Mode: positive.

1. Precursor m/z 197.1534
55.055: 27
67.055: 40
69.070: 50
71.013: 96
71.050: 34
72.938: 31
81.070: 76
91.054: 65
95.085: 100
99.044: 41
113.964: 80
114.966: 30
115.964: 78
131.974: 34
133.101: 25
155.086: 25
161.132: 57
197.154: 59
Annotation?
The ion is C12H21O2+. Elutes at 396 s.

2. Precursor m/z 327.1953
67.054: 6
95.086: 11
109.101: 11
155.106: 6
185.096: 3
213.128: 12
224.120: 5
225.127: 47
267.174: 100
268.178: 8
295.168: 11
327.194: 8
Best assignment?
C21H27O3+; most likely C21H26O3 as [M+H]+. No structure assigned. Likely class: Prenol lipids. Elutes at 401 s.
Structure candidates, most likely first: COC(=O)C1(C)CCCC2(C)C1=CC(=O)c1cc(C(C)C)ccc12 as [M+H]+ (0.44); COC(=O)C1(C)CCCC2(C)c3ccc(C(C)C)cc3C(=O)C(O)C12 as [M+H-H2O]+ (0.16); none of these (0.40)

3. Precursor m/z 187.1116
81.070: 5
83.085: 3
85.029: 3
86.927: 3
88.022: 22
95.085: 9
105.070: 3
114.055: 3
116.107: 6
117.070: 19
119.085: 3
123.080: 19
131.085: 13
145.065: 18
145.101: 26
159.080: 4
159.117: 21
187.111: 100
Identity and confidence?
The ion is C13H15O+. Elutes at 404 s.

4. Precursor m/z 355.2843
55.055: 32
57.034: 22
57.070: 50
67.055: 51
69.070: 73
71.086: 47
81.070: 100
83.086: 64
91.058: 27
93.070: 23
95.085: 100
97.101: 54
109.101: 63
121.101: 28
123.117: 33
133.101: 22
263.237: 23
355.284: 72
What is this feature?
C21H39O4+; most likely C21H38O4 as [M+H]+. No structure assigned. Likely class: Fatty Acyls. Elutes at 405 s.

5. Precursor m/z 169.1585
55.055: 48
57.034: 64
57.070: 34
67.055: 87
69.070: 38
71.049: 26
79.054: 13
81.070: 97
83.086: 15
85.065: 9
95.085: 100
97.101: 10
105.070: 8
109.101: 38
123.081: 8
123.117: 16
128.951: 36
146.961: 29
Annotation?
The ion is C11H21O+. Elutes at 414 s.

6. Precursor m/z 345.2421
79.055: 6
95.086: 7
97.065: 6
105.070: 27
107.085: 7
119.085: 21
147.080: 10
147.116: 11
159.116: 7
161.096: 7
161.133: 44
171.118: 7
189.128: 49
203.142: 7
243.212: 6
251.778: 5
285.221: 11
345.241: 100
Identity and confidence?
The ion is C22H33O3+. Elutes at 416 s.

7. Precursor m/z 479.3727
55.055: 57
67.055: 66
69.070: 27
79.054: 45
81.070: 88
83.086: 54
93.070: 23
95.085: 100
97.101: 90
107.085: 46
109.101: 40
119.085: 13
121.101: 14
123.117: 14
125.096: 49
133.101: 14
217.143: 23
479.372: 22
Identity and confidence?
The ion is C29H51O5+. Elutes at 417 s.

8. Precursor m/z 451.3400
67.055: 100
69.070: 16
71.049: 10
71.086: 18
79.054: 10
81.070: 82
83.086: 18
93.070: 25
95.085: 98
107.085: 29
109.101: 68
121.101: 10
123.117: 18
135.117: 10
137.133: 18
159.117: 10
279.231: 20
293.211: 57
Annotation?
The ion is C27H47O5+. Elutes at 417 s.

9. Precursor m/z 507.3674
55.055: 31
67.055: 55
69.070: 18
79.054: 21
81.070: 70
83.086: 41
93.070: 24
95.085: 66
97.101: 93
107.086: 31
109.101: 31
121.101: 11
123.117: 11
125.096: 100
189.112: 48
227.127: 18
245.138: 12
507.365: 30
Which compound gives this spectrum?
The ion is C30H51O6+. Elutes at 419 s.

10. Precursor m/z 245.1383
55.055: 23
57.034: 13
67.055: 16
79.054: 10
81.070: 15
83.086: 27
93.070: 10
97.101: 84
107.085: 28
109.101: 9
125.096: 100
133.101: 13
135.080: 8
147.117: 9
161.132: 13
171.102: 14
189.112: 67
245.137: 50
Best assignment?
The ion is C12H21O5+. Elutes at 422 s.

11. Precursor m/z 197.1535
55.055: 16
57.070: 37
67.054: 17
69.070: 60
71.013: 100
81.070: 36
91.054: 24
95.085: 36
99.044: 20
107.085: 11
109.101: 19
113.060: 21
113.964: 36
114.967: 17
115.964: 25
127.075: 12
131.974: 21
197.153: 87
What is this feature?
The ion is C12H21O2+. Elutes at 428 s.

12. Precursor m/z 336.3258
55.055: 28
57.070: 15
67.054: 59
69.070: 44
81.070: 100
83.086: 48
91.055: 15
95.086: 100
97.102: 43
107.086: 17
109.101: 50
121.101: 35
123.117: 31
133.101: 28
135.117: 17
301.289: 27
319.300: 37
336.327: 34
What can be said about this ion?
The ion is C22H42NO+. Elutes at 433 s.

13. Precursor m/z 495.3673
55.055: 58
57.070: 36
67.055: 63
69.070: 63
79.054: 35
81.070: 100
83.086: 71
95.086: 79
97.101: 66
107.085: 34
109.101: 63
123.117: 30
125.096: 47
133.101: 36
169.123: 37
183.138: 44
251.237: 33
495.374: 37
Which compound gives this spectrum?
Best ion formula, uncertain: C29H51O6+. Elutes at 433 s.

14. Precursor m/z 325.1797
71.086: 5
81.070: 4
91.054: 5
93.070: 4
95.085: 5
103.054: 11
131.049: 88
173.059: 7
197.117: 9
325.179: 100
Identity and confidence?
The ion is C21H25O3+. Elutes at 433 s.

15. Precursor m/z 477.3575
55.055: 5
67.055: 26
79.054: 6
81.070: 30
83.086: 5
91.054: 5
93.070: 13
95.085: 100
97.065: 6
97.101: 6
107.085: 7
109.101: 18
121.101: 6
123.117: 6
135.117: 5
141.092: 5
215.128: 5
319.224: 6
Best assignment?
Formula only (level 4): ion C29H49O5+; adduct uncertain. Elutes at 437 s.

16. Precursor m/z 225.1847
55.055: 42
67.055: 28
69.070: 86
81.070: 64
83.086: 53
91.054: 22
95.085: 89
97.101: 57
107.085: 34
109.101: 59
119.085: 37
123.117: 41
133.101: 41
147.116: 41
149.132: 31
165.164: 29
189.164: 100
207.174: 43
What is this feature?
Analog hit: FA 18:2 | [M+H]+ | delta -56.0626 | -C4H8. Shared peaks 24, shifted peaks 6. So [M+H]+ of C14H24O2. Suggests C4H8 fewer (shorter chain). The link is tentative. Elutes at 438 s.

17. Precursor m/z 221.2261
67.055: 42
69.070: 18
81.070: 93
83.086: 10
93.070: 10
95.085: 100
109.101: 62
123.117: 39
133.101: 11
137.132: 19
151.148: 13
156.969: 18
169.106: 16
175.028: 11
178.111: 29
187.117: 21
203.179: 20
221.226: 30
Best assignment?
The ion is C16H29+. Elutes at 438 s.

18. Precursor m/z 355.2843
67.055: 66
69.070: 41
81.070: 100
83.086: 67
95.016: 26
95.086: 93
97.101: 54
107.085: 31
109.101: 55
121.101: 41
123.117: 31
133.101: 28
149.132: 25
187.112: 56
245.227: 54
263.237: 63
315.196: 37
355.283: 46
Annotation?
C21H39O4+; most likely C21H38O4 as [M+H]+. No structure assigned. Likely class: Fatty Acyls. Elutes at 446 s.

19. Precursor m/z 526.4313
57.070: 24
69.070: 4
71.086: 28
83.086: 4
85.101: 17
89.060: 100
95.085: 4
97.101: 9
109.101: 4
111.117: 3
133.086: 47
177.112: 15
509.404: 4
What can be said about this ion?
C27H60NO8+; most likely C27H56O8 as [M+NH4]+. No structure assigned. Likely class: Organooxygen compounds. Elutes at 449 s.
Structure candidates for C27H56O8 [M+NH4]+, most likely first: CCCCCCCCCCCCCOCCOCCOCCOCCOCCOCCOCCO (0.30); CC(C)CCCCCCCCCCOCCOCCOCCOCCOCCOCCOCCO (0.06); none of these (0.64)

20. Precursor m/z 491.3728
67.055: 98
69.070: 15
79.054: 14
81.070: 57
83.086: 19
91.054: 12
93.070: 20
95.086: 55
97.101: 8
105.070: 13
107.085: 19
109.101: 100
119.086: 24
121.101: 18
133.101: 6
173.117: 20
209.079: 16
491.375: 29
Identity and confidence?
The ion is C30H51O5+. Elutes at 451 s.

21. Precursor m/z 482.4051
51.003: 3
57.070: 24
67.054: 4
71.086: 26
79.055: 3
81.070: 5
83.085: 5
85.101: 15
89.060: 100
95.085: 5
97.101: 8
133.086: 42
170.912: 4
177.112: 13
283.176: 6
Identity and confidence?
C25H56NO7+; most likely C25H52O7 as [M+NH4]+. No structure assigned. Likely class: Organooxygen compounds. Elutes at 452 s.
Structure candidates for C25H52O7 [M+NH4]+, most likely first: CCCCCCCCCCCCCOCCOCCOCCOCCOCCOCCO (0.30); CC(C)CCCCCCCCCCOCCOCCOCCOCCOCCOCCO (0.11); none of these (0.59)

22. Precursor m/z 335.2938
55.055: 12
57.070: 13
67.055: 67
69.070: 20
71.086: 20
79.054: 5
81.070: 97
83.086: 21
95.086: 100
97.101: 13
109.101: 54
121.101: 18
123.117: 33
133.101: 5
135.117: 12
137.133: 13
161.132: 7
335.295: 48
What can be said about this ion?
The ion is C22H39O2+. Likely class: Fatty Acyls. Elutes at 453 s.

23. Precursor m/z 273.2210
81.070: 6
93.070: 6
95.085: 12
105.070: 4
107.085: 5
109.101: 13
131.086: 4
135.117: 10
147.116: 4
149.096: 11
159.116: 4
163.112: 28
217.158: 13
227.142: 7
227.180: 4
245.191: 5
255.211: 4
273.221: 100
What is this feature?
The ion is C19H29O+. Elutes at 454 s.

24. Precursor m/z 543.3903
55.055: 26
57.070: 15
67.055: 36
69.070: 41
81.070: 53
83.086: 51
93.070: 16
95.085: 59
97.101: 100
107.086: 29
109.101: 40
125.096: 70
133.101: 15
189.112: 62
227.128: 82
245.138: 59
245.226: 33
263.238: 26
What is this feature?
C30H55O8+; most likely C30H54O8 as [M+H]+. No structure assigned. Elutes at 456 s.

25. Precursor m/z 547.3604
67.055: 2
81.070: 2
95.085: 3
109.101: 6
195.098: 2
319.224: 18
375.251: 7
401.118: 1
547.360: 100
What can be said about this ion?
C30H52NaO7+; most likely C30H52O7 as [M+Na]+. No structure assigned. Elutes at 468 s.

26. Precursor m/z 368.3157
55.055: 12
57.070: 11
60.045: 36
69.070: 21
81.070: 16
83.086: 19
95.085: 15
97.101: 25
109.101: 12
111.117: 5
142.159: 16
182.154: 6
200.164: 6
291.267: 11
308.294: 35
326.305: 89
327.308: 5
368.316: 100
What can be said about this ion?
Best ion formula, uncertain: C22H42NO3+. Elutes at 474 s.

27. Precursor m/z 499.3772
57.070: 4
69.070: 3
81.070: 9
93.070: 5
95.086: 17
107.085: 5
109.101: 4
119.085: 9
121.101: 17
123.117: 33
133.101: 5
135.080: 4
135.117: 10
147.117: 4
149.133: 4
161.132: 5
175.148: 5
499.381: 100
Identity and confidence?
The ion is C32H51O4+. Likely class: Prenol lipids. Elutes at 475 s.

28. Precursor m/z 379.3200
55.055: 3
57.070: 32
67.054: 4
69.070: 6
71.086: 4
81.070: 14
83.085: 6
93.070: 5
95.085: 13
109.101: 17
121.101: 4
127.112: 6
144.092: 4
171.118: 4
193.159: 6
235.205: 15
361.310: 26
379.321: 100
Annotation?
The ion is C24H43O3+. This ion alone may not settle the call. Elutes at 480 s.

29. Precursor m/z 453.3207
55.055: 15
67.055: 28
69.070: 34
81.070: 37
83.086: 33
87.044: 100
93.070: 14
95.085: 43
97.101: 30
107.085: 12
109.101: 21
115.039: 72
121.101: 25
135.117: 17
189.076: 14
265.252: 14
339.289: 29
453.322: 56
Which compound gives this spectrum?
The ion is C26H45O6+. Elutes at 482 s.

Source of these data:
Source given for the study: C57BL/6N
Acquired on: Q Exactive
Preparation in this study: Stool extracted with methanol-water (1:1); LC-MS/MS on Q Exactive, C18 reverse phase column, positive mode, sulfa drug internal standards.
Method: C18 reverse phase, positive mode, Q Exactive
Latitude and longitude as deposited: 42.06 N, 87.67 W
Time: surgery
Extract: methanol-water (1:1)
Material: rodent bedding
Project: ONR Primary - Stool
